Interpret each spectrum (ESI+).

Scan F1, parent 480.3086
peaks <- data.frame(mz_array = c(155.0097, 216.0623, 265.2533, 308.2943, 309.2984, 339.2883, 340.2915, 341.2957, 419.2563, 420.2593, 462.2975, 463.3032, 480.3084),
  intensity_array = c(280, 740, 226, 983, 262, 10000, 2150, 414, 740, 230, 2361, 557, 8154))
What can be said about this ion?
Level 3: LPE 18:1 | C23H46NO7P | [M+H]+. The chain is known only by its carbons and double bonds. RT = 6.0 min.
Annotated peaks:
216.0623: C5H15NO6P+
308.2943: C20H38NO+
339.2883: C21H39O3+
419.2563: C21H40O6P+ (loss of C2H7NO)
462.2975: C23H45NO6P+ (loss of H2O)
480.3084: precursor

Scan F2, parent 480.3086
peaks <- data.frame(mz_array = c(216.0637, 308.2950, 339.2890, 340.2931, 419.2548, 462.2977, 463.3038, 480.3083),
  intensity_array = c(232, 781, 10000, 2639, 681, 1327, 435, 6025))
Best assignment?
Lipid: LPE 18:1 (C23H46NO7P, [M+H]+). RT = 6.0 min.
Annotated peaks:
308.2950: C20H38NO+
339.2890: C21H39O3+
419.2548: C21H40O6P+ (loss of C2H7NO)
462.2977: C23H45NO6P+ (loss of H2O)
480.3083: precursor

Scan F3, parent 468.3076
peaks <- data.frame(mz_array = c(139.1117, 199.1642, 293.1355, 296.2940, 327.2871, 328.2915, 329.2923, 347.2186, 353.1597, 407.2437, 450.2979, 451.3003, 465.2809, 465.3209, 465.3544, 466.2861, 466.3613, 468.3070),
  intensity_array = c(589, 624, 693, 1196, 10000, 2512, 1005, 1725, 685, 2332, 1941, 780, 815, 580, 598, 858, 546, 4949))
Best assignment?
Level 3: LPE 17:0 | C22H46NO7P | [M+H]+. RT = 6.2 min.
Annotated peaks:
139.1117: C9H15O+
296.2940: C19H38NO+
327.2871: C20H39O3+
450.2979: C22H45NO6P+ (loss of H2O)
468.3070: precursor

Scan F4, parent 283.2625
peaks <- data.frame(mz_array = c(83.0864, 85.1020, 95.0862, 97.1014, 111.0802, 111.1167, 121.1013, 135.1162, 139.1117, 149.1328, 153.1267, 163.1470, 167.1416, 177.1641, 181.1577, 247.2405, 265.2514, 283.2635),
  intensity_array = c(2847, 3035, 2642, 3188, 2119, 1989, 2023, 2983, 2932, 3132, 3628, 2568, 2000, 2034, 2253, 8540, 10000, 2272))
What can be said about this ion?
Composition C18H35O2+; not identified further. (p = 1.00). RT = 6.5 min.
Annotated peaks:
95.0862: C7H11+
97.1014: C7H13+
111.0802: C7H11O+
111.1167: C8H15+
121.1013: C9H13+
135.1162: C10H15+
139.1117: C9H15O+
149.1328: C11H17+
153.1267: C10H17O+
181.1577: C12H21O+
247.2405: C18H31+ (loss of 2 H2O)
265.2514: C18H33O+ (loss of H2O)
283.2635: precursor

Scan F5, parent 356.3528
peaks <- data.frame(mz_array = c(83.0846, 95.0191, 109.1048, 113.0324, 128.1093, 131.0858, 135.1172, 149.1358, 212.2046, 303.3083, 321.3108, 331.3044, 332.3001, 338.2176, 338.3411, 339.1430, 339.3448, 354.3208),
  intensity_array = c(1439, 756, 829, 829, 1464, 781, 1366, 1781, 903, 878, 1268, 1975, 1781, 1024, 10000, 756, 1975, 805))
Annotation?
Composition C22H46NO2+; not identified further. (p = 0.98). RT = 7.2 min.
Annotated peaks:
83.0846: C6H11+
135.1172: C10H15+
338.3411: C22H44NO+ (loss of H2O)

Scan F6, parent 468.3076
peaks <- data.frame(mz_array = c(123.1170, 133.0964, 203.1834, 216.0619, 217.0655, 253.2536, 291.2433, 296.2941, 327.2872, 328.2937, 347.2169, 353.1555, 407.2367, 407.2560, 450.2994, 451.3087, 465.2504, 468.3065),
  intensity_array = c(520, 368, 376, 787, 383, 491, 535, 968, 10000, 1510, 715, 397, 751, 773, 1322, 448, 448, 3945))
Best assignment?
Lipid: LPE 17:0 (C22H46NO7P, [M+H]+). RT = 6.1 min.
Annotated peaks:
123.1170: C9H15+
216.0619: C5H15NO6P+
296.2941: C19H38NO+
327.2872: C20H39O3+
407.2560: C20H40O6P+ (loss of C2H7NO)
450.2994: C22H45NO6P+ (loss of H2O)
468.3065: precursor

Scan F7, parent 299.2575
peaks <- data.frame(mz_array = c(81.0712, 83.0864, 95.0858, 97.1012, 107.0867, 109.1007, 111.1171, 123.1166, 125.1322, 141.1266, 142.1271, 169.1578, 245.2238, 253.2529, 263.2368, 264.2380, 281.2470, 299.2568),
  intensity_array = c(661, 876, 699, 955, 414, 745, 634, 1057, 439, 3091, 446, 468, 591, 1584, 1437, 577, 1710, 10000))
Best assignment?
Composition C18H35O3+; not identified further. Class: Fatty Acyls. (p = 1.00). RT = 6.7 min.
Annotated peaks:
95.0858: C7H11+
97.1012: C7H13+
109.1007: C8H13+
111.1171: C8H15+
123.1166: C9H15+
125.1322: C9H17+
141.1266: C9H17O+
169.1578: C11H21O+
253.2529: C17H33O+ (loss of CH2O2)
263.2368: C18H31O+ (loss of 2 H2O)
281.2470: C18H33O2+ (loss of H2O)
299.2568: precursor

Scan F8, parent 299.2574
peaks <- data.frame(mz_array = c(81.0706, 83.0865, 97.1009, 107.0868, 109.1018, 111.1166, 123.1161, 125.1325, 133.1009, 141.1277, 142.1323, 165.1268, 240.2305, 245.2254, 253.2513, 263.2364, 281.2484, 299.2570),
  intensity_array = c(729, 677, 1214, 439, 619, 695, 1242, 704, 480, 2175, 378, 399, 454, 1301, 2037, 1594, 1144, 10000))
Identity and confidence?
Composition C18H35O3+; not identified further. (p = 1.00). RT = 6.7 min.
Annotated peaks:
81.0706: C6H9+
97.1009: C7H13+
109.1018: C8H13+
111.1166: C8H15+
123.1161: C9H15+
125.1325: C9H17+
133.1009: C10H13+
141.1277: C9H17O+
245.2254: C18H29+ (loss of 3 H2O)
253.2513: C17H33O+ (loss of CH2O2)
263.2364: C18H31O+ (loss of 2 H2O)
281.2484: C18H33O2+ (loss of H2O)
299.2570: precursor

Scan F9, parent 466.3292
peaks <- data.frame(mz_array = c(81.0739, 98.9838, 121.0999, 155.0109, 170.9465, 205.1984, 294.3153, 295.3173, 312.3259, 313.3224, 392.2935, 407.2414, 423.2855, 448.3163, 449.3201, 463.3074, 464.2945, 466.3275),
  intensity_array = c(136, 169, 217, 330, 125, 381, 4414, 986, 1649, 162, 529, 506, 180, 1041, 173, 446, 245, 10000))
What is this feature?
Likely formula C23H48NO6P ([M+H]+, ion C23H49NO6P+). Class: Glycerophospholipids. (p = 0.94). RT = 6.6 min.
Annotated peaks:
155.0109: C3H8O5P+
294.3153: C20H40N+
312.3259: C20H42NO+
392.2935: C20H43NO4P+ (loss of C3H6O2)
423.2855: C21H44O6P+ (loss of C2H5N)
448.3163: C23H47NO5P+ (loss of H2O)
466.3275: precursor
Possible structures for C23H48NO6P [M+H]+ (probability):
CCCCCCCCC=CCCCCCCCCNCCOP(=O)(O)OCC(O)CO (in silico), p=0.09
other, p=0.91

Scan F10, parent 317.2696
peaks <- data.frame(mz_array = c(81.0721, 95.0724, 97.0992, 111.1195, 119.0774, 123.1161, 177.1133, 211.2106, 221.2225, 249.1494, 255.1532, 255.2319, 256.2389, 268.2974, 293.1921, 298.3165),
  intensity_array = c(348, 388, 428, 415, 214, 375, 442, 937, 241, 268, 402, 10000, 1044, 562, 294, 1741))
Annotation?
Likely formula C18H36O4 ([M+H]+, ion C18H37O4+). (p = 0.96). RT = 7.1 min.
Annotated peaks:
255.2319: C16H31O2+ (loss of C2H6O2)
Possible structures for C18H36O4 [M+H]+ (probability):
2-(2-hydroxyethoxy)ethyl tetradecanoate, CCCCCCCCCCCCCC(=O)OCCOCCO, p=0.48
other, p=0.52

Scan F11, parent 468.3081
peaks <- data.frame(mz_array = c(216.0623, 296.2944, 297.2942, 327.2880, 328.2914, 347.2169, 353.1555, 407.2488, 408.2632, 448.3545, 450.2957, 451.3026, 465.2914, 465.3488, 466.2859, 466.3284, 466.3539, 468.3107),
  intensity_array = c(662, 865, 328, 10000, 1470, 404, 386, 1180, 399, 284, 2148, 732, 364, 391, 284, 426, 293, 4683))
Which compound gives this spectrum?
Level 3: LPE 17:0 | C22H46NO7P | [M+H]+. RT = 6.2 min.
Annotated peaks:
216.0623: C5H15NO6P+
296.2944: C19H38NO+
327.2880: C20H39O3+
450.2957: C22H45NO6P+ (loss of H2O)
468.3107: precursor

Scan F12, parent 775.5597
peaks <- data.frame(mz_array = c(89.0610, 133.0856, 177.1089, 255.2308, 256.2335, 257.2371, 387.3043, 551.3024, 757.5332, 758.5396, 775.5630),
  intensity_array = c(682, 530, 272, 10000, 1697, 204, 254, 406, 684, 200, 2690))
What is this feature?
No annotation. RT = 6.9 min

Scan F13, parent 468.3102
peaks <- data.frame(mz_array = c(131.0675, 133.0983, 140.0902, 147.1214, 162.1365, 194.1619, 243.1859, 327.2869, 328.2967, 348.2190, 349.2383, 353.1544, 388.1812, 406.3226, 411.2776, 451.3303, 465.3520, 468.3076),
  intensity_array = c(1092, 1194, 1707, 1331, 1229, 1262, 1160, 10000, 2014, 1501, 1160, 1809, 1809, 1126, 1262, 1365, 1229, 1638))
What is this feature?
Fragments are those of a lysophosphatidylethanolamine. Mass fits LPE 17:0, C22H46NO7P, as [M+H]+. RT = 6.1 min.
Annotated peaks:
327.2869: C20H39O3+
349.2383: C21H33O4+
468.3076: precursor

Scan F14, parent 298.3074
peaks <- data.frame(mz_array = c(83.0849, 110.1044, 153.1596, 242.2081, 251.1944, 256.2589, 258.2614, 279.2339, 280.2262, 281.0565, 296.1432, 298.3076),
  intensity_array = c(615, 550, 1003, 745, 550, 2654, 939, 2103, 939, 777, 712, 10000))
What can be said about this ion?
No confident match or formula. RT = 7.9 min

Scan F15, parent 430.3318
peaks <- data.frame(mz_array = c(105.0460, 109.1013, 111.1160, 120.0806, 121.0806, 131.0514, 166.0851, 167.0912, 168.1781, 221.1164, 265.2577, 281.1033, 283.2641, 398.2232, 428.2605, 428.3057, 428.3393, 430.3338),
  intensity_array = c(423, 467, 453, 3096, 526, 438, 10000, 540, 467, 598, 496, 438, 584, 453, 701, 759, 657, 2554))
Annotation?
Composition C27H44NO3+; not identified further. (p = 1.00). RT = 7.7 min.
Annotated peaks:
109.1013: C8H13+
111.1160: C8H15+
120.0806: C8H10N+
166.0851: C9H12NO2+
221.1164: C13H17O3+
283.2641: C18H35O2+
430.3338: precursor

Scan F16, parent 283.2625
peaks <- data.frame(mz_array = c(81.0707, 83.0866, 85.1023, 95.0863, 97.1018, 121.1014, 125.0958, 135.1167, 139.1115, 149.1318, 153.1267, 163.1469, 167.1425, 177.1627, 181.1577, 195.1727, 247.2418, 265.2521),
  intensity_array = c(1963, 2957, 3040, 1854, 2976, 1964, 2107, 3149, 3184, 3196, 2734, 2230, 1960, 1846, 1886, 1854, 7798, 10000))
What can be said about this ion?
Composition C18H35O2+; not identified further. (p = 1.00). RT = 6.5 min.
Annotated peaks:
81.0707: C6H9+
95.0863: C7H11+
97.1018: C7H13+
121.1014: C9H13+
125.0958: C8H13O+
135.1167: C10H15+
139.1115: C9H15O+
149.1318: C11H17+
153.1267: C10H17O+
167.1425: C11H19O+
181.1577: C12H21O+
247.2418: C18H31+ (loss of 2 H2O)
265.2521: C18H33O+ (loss of H2O)

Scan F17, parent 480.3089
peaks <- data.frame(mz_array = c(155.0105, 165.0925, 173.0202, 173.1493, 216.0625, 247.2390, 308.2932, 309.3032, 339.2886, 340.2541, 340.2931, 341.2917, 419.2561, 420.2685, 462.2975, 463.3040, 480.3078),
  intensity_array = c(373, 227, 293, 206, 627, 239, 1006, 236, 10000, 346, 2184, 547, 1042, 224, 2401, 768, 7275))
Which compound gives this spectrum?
LPE 18:1, C23H46NO7P, [M+H]+; lysophosphatidylethanolamine by its class-specific fragments. RT = 6.0 min.
Annotated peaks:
216.0625: C5H15NO6P+
308.2932: C20H38NO+
339.2886: C21H39O3+
419.2561: C21H40O6P+ (loss of C2H7NO)
462.2975: C23H45NO6P+ (loss of H2O)
480.3078: precursor

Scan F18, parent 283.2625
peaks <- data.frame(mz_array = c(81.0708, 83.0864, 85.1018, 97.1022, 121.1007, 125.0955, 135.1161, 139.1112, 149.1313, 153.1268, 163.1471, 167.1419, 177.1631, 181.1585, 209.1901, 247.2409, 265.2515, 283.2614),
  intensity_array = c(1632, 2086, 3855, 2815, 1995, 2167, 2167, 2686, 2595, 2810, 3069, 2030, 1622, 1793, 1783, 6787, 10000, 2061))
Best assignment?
Composition C18H35O2+; not identified further. (p = 1.00). RT = 6.5 min.
Annotated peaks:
85.1018: C6H13+
121.1007: C9H13+
125.0955: C8H13O+
135.1161: C10H15+
139.1112: C9H15O+
149.1313: C11H17+
153.1268: C10H17O+
167.1419: C11H19O+
181.1585: C12H21O+
209.1901: C14H25O+ (loss of C4H10O)
247.2409: C18H31+ (loss of 2 H2O)
265.2515: C18H33O+ (loss of H2O)
283.2614: precursor

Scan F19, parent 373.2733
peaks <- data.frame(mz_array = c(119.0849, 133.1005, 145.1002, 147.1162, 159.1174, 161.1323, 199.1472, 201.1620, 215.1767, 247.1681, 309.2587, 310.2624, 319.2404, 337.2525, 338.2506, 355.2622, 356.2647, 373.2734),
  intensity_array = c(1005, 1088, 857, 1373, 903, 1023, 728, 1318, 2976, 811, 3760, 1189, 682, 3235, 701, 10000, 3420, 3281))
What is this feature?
Composition C24H37O3+; not identified further. (p = 1.00). RT = 6.6 min.
Annotated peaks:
119.0849: C9H11+
133.1005: C10H13+
145.1002: C11H13+
147.1162: C11H15+
159.1174: C12H15+
161.1323: C12H17+
199.1472: C15H19+
247.1681: C16H23O2+
309.2587: C23H33+ (loss of CH2O2 + H2O)
319.2404: C24H31+ (loss of 3 H2O)
337.2525: C24H33O+ (loss of 2 H2O)
355.2622: C24H35O2+ (loss of H2O)
373.2734: precursor

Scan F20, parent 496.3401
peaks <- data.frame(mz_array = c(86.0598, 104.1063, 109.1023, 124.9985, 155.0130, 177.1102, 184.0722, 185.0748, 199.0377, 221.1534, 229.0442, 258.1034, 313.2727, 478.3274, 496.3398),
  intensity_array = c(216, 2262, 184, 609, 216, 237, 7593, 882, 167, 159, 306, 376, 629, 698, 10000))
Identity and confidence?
[M+H]+ of LPC 16:0, C24H50NO7P (rule-based lipid annotation). RT = 5.9 min.
Annotated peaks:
104.1063: C5H14NO+
184.0722: C5H15NO4P+
313.2727: C19H37O3+
478.3274: C24H49NO6P+ (loss of H2O)
496.3398: precursor

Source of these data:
Species: Homo sapiens
Mass spectrometer: maXis
Study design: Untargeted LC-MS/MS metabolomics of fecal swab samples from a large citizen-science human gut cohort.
Material: feces
Extract: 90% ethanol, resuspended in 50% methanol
Clinical group: unhealthy (not otherwise specified)
Data set: AmericanGut3K dataset
Repository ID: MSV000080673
